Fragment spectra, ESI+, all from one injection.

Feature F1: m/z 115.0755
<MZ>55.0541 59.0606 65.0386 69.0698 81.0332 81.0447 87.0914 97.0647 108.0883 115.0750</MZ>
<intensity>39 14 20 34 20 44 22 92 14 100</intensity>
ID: Ion C6H11O2+, likely [M+H]+ of C6H10O2; structure open.
Ranked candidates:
5-Hexanolide, CC1CCCC(=O)O1 as [M+H]+: 0.44
Hexane-2,5-dione, CC(=O)CCC(C)=O as [M+H]+: 0.16
6-Hydroxycaproic acid, O=C(O)CCCCCO as [M+H-H2O]+: 0.07
something else: 0.33
Assigned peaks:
115.0750 = precursor
97.0647 = C6H9O+
81.0332 = C5H5O+
69.0698 = C5H9+
65.0386 = C5H5+
55.0541 = C4H7+

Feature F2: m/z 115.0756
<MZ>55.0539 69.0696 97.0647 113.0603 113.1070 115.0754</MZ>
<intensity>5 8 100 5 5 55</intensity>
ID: Ion C6H11O2+, likely [M+H]+ of C6H10O2; structure open.
Ranked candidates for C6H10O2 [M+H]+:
Gamma-Caprolactone, CCC1CCC(=O)O1: 0.20
something else: 0.80
Assigned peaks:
115.0754 = precursor
97.0647 = C6H9O+
69.0696 = C5H9+
55.0539 = C4H7+

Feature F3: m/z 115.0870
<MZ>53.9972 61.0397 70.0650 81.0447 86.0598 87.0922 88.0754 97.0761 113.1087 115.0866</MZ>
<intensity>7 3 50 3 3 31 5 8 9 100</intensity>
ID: Ion C5H11N2O+, likely [M+H]+ of C5H10N2O; structure open.
Ranked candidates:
3-aminopiperidin-2-one, NC1CCCNC1=O as [M+H]+: 0.43
Ornithine, NCCCC(N)C(=O)O as [M+H-H2O]+: 0.26
something else: 0.31
Assigned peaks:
115.0866 = precursor
97.0761 = C5H9N2+
88.0754 = C4H10NO+
87.0922 = C4H11N2+
86.0598 = C4H8NO+
81.0447 = C4H5N2+
70.0650 = C4H8N+
53.9972 = C2NO+

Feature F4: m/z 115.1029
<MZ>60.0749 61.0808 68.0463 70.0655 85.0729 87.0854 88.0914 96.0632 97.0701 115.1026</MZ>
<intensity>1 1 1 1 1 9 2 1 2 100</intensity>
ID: No annotation.

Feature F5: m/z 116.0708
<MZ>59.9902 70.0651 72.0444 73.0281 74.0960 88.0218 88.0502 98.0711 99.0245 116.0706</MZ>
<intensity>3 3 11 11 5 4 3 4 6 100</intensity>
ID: Ion C5H10NO2+, likely [M+H]+ of C5H9NO2; structure open.
Assigned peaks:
116.0706 = precursor
73.0281 = C3H5O2+
72.0444 = C3H6NO+
70.0651 = C4H8N+

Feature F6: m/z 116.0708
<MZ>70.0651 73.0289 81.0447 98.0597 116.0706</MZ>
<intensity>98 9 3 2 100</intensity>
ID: C5H9NO2, seen as [M+H]+; assigned to Proline, O=C(O)C1CCCN1.
Ranked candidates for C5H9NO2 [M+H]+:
Proline, O=C(O)C1CCCN1: 0.90
something else: 0.10
Assigned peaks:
116.0706 = precursor
73.0289 = C3H5O2+
70.0651 = C4H8N+ pyrrolinium (proline/pyrrolidine immonium)

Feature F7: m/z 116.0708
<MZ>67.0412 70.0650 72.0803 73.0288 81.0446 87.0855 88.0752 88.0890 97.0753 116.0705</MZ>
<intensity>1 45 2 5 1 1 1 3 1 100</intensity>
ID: C5H9NO2, seen as [M+H]+; assigned to Proline, O=C(O)C1CCCN1.
Ranked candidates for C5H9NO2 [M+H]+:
Proline, O=C(O)C1CCCN1: 0.97
something else: 0.03
Assigned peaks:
116.0705 = precursor
73.0288 = C3H5O2+
72.0803 = C4H10N+
70.0650 = C4H8N+ pyrrolinium (proline/pyrrolidine immonium)

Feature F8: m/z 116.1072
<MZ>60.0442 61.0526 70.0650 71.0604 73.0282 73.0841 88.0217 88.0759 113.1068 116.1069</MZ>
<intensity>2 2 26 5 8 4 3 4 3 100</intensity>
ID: Ion formula C6H14NO+; adduct and structure open.
Assigned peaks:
116.1069 = precursor
88.0759 = C4H10NO+
70.0650 = C4H8N+
60.0442 = C2H6NO+

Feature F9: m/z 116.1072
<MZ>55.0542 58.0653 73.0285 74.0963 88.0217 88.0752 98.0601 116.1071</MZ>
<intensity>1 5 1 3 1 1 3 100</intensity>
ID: Ion formula C6H14NO+; adduct and structure open.
Assigned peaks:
116.1071 = precursor
88.0752 = C4H10NO+
74.0963 = C4H12N+
58.0653 = C3H8N+
55.0542 = C4H7+

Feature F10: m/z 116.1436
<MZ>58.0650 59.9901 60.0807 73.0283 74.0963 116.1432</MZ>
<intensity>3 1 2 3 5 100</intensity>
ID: Ion C7H18N+, likely [M+H]+ of C7H17N; structure open. Class: Organonitrogen compounds.
Ranked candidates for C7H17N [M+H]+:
CCCN(CC)CC: 0.43
2-Methyl-n-propyl-1-propanamine, CCCNCC(C)C: 0.07
2,2-dimethylpentan-1-amine, CCCC(C)(C)CN: 0.06
something else: 0.44
Assigned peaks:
116.1432 = precursor
74.0963 = C4H12N+
60.0807 = C3H10N+
58.0650 = C3H8N+

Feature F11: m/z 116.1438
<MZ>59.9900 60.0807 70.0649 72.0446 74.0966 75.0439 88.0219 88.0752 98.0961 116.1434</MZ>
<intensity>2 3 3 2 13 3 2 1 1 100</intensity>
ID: Ion C7H18N+, likely [M+H]+ of C7H17N; structure open.
Ranked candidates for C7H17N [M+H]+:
CCCN(CC)CC: 0.17
Butylisopropylamine, CCCCNC(C)C: 0.03
something else: 0.80
Assigned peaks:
116.1434 = precursor
74.0966 = C4H12N+
60.0807 = C3H10N+

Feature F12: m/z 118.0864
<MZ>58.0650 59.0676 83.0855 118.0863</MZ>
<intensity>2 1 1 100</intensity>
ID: Ion formula C5H12NO2+; adduct and structure open.
Assigned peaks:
118.0863 = precursor
58.0650 = C3H8N+

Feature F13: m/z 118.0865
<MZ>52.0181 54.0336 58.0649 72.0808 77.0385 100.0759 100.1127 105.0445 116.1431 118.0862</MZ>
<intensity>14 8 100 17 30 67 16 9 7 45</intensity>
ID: Ion formula C5H12NO2+; adduct and structure open.
Assigned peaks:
118.0862 = precursor
100.0759 = C5H10NO+
72.0808 = C4H10N+
58.0649 = C3H8N+
54.0336 = C3H4N+
52.0181 = C3H2N+

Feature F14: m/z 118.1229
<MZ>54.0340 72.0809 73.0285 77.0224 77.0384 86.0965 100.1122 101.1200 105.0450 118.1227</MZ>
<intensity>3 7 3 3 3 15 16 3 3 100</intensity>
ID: C6H15NO, seen as [M+H]+; assigned to N,N-Diethylethanolamine, CCN(CC)CCO.
Ranked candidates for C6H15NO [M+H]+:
N,N-Diethylethanolamine, CCN(CC)CCO: 0.93
something else: 0.07
Assigned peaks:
118.1227 = precursor
100.1122 = C6H14N+
86.0965 = C5H12N+
72.0809 = C4H10N+

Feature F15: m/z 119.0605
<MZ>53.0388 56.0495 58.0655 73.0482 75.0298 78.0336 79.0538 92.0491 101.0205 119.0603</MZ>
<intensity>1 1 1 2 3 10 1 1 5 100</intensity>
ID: Ion formula C7H7N2+; adduct and structure open.
Assigned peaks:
119.0603 = precursor
92.0491 = C6H6N+
79.0538 = C6H7+
78.0336 = C5H4N+
53.0388 = C4H5+

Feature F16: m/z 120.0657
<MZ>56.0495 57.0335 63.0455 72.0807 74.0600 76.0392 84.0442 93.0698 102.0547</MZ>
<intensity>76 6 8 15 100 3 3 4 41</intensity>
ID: Ion C4H10NO3+, likely [M+H]+ of C4H9NO3; structure open.
Ranked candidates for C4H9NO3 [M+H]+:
threonine, CC(O)C(N)C(=O)O: 0.16
something else: 0.84
Assigned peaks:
102.0547 = C4H8NO2+
74.0600 = C3H8NO+
57.0335 = C3H5O+
56.0495 = C3H6N+

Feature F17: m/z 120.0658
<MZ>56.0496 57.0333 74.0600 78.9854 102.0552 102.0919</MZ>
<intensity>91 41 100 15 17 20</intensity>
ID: Ion C4H10NO3+, likely [M+H]+ of C4H9NO3; structure open.
Ranked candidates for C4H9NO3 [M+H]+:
threonine, CC(O)C(N)C(=O)O: 0.16
something else: 0.84
Assigned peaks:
102.0552 = C4H8NO2+
74.0600 = C3H8NO+
57.0333 = C3H5O+
56.0496 = C3H6N+

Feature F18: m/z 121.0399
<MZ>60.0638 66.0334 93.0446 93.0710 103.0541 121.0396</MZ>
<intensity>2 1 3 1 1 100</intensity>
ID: Ion C6H5N2O+, likely [M+H]+ of C6H4N2O; structure open.
Assigned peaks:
121.0396 = precursor
93.0446 = C5H5N2+
66.0334 = C4H4N+

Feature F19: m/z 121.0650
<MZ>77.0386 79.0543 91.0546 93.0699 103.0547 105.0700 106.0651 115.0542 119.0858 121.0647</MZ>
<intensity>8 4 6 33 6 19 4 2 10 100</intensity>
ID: Ion formula C8H9O+; adduct and structure open.
Assigned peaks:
121.0647 = precursor
103.0547 = C8H7+
93.0699 = C7H9+
91.0546 = C7H7+
79.0543 = C6H7+
77.0386 = C6H5+

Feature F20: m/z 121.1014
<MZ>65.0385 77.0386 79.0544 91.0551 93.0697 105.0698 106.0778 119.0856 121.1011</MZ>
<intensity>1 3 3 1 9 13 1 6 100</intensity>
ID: Ion formula C9H13+; adduct and structure open.
Assigned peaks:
121.1011 = precursor
105.0698 = C8H9+
93.0697 = C7H9+
91.0551 = C7H7+
79.0544 = C6H7+
77.0386 = C6H5+
65.0385 = C5H5+

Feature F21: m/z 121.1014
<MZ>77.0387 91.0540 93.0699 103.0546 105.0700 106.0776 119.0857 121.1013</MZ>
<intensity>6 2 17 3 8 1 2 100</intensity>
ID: Ion formula C9H13+; adduct and structure open.
Assigned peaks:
121.1013 = precursor
105.0700 = C8H9+
93.0699 = C7H9+
91.0540 = C7H7+
77.0387 = C6H5+

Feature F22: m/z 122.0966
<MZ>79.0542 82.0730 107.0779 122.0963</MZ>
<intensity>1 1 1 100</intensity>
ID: Ion formula C8H12N+; adduct and structure open.
Assigned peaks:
122.0963 = precursor
79.0542 = C6H7+

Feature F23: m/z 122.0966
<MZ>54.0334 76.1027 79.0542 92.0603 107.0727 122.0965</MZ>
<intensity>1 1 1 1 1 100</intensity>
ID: Ion C8H12N+, likely [M+H]+ of C8H11N; structure open.
Ranked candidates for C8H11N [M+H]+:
3,5-Xylidine, Cc1cc(C)cc(N)c1: 0.34
2,5-Xylidine, Cc1ccc(C)c(N)c1: 0.10
2,4,6-Trimethylpyridine, Cc1cc(C)nc(C)c1: 0.10
something else: 0.46
Assigned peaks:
122.0965 = precursor
107.0727 = C7H9N+•
79.0542 = C6H7+
54.0334 = C3H4N+

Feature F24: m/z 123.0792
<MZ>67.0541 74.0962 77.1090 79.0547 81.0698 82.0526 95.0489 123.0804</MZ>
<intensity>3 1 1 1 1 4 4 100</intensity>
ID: Ion formula C8H11O+; adduct and structure open.
Assigned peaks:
123.0804 = precursor
95.0489 = C6H7O+
81.0698 = C6H9+
79.0547 = C6H7+
67.0541 = C5H7+

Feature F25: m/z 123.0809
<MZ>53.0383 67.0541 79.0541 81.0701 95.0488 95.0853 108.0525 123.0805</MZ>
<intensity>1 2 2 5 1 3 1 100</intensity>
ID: Ion C8H11O+, likely [M+H]+ of C8H10O; structure open. Class: Phenols.
Ranked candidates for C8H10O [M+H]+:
3,4-Xylenol, Cc1ccc(O)cc1C: 0.06
2-Methylbenzyl alcohol, Cc1ccccc1CO: 0.04
2,4-dimethylphenol, Cc1ccc(O)c(C)c1: 0.04
4-Ethylphenol, CCc1ccc(O)cc1: 0.04
2,6-Xylenol, Cc1cccc(C)c1O: 0.04
something else: 0.78
Assigned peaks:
123.0805 = precursor
95.0853 = C7H11+
95.0488 = C6H7O+
81.0701 = C6H9+
79.0541 = C6H7+
67.0541 = C5H7+
53.0383 = C4H5+

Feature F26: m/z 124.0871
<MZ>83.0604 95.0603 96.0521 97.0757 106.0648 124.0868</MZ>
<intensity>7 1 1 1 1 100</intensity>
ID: Ion formula C6H10N3+; adduct and structure open.
Assigned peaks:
124.0868 = precursor
97.0757 = C5H9N2+
95.0603 = C5H7N2+
83.0604 = C4H7N2+

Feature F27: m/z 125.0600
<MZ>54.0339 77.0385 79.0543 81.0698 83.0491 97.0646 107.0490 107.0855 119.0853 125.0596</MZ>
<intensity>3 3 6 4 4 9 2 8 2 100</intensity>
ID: Ion formula C7H9O2+; adduct and structure open.
Assigned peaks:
125.0596 = precursor
107.0490 = C7H7O+
97.0646 = C6H9O+
83.0491 = C5H7O+
81.0698 = C6H9+
79.0543 = C6H7+
77.0385 = C6H5+

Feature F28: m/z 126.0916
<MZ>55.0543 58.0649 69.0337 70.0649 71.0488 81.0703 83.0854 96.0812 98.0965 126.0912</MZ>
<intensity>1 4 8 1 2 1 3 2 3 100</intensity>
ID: Ion formula C7H12NO+; adduct and structure open.
Ranked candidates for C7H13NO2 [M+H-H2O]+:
1-(2-hydroxypropyl)pyrrolidin-2-one, CC(O)CN1CCCC1=O: 0.13
something else: 0.87
Assigned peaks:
126.0912 = precursor
98.0965 = C6H12N+
96.0812 = C6H10N+
83.0854 = C6H11+
81.0703 = C6H9+
71.0488 = C4H7O+
70.0649 = C4H8N+
69.0337 = C4H5O+
58.0649 = C3H8N+
55.0543 = C4H7+

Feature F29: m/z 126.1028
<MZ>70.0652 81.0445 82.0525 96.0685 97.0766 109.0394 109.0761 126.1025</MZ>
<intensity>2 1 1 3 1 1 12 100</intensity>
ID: Ion C6H12N3+, likely [M+H]+ of C6H11N3; structure open.
Ranked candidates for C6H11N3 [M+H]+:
1-Methylhistamine, Cn1cnc(CCN)c1: 0.32
3-methylhistamine, Cn1cncc1CCN: 0.08
something else: 0.60
Assigned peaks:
126.1025 = precursor
109.0761 = C6H9N2+
97.0766 = C5H9N2+
81.0445 = C4H5N2+
70.0652 = C4H8N+

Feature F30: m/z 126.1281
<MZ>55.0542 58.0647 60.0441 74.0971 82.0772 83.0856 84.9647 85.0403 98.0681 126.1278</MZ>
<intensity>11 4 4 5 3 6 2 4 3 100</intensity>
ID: Ion formula C8H16N+; adduct and structure open.
Assigned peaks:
126.1278 = precursor
83.0856 = C6H11+
74.0971 = C4H12N+
58.0647 = C3H8N+
55.0542 = C4H7+

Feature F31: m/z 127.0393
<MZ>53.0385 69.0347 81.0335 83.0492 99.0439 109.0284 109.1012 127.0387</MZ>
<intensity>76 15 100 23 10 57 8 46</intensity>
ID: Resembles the [M+H-H2O]+ spectrum of 3,4-dihydroxyphenylglycol (OCC(O)c1ccc(O)c(O)c1, m/z 153.0546); the precursor differs by -C2H2. That gives C6H7O3+. The formula is firmer than the structure. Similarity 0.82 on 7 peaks.
Assigned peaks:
127.0387 = precursor
109.0284 = C6H5O2+
99.0439 = C5H7O2+
83.0492 = C5H7O+
81.0335 = C5H5O+
53.0385 = C4H5+

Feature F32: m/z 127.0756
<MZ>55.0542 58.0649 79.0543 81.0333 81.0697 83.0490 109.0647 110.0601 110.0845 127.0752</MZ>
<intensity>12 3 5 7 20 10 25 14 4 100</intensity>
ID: Ion C7H11O2+, likely [M+H]+ of C7H10O2; structure open.
Ranked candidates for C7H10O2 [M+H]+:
2-(Ethoxymethyl)furan, CCOCc1ccco1: 0.37
something else: 0.63
Assigned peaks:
127.0752 = precursor
109.0647 = C7H9O+
83.0490 = C5H7O+
81.0697 = C6H9+
81.0333 = C5H5O+
79.0543 = C6H7+
55.0542 = C4H7+

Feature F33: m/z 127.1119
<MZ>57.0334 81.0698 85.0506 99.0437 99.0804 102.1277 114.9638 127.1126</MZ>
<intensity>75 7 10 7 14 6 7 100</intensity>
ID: Ion C8H15O+, likely [M+H]+ of C8H14O; structure open.
Assigned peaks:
127.1126 = precursor
99.0804 = C6H11O+
81.0698 = C6H9+
57.0334 = C3H5O+

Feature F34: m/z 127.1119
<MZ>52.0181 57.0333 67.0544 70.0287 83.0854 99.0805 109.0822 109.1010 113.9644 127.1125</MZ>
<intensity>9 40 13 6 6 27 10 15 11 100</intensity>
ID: Ion formula C8H15O+; adduct and structure open.
Assigned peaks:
127.1125 = precursor
109.1010 = C8H13+
99.0805 = C6H11O+
83.0854 = C6H11+
67.0544 = C5H7+
57.0333 = C3H5O+

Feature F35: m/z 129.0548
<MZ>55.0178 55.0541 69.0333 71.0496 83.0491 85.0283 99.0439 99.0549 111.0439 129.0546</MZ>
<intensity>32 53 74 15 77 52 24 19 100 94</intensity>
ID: Ion C6H9O3+, likely [M+H]+ of C6H8O3; structure open.
Ranked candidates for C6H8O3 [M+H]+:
2-Acetylbutyrolactone, CC(=O)C1CCOC1=O: 0.21
5-acetyloxolan-2-one, CC(=O)C1CCC(=O)O1: 0.06
3,3a,4,6a-tetrahydro-2H-furo[2,3-b]furan-5-one, O=C1CC2CCOC2O1: 0.06
something else: 0.67
Assigned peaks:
129.0546 = precursor
111.0439 = C6H7O2+
99.0439 = C5H7O2+
85.0283 = C4H5O2+
83.0491 = C5H7O+
71.0496 = C4H7O+
69.0333 = C4H5O+
55.0541 = C4H7+
55.0178 = C3H3O+

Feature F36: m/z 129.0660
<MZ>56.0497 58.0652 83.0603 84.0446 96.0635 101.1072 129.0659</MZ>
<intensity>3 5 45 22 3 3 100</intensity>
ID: Ion formula C5H9N2O2+; adduct and structure open.
Ranked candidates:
Glutamine, NC(=O)CCC(N)C(=O)O as [M+H-H2O]+: 0.30
2-Amino-4-cyanobutanoic acid, N#CCCC(N)C(=O)O as [M+H]+: 0.17
5-amino-3,4-dihydro-2H-pyrrole-2-carboxylic acid, NC1=NC(C(=O)O)CC1 as [M+H]+: 0.06
something else: 0.47
Assigned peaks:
129.0659 = precursor
84.0446 = C4H6NO+
83.0603 = C4H7N2+
58.0652 = C3H8N+
56.0497 = C3H6N+

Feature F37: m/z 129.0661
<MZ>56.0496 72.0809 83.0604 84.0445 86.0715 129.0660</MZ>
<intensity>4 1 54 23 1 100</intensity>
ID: Ion formula C5H9N2O2+; adduct and structure open.
Ranked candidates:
Glutamine, NC(=O)CCC(N)C(=O)O as [M+H-H2O]+: 0.30
2-Amino-4-cyanobutanoic acid, N#CCCC(N)C(=O)O as [M+H]+: 0.17
5-amino-3,4-dihydro-2H-pyrrole-2-carboxylic acid, NC1=NC(C(=O)O)CC1 as [M+H]+: 0.06
something else: 0.47
Assigned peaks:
129.0660 = precursor
84.0445 = C4H6NO+
83.0604 = C4H7N2+
56.0496 = C3H6N+

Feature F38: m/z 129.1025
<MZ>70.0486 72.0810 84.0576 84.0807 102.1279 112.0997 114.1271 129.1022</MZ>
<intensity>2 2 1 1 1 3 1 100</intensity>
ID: Ion C6H13N2O+, likely [M+H]+ of C6H12N2O; structure open.
Assigned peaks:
129.1022 = precursor
84.0807 = C5H10N+
72.0810 = C4H10N+
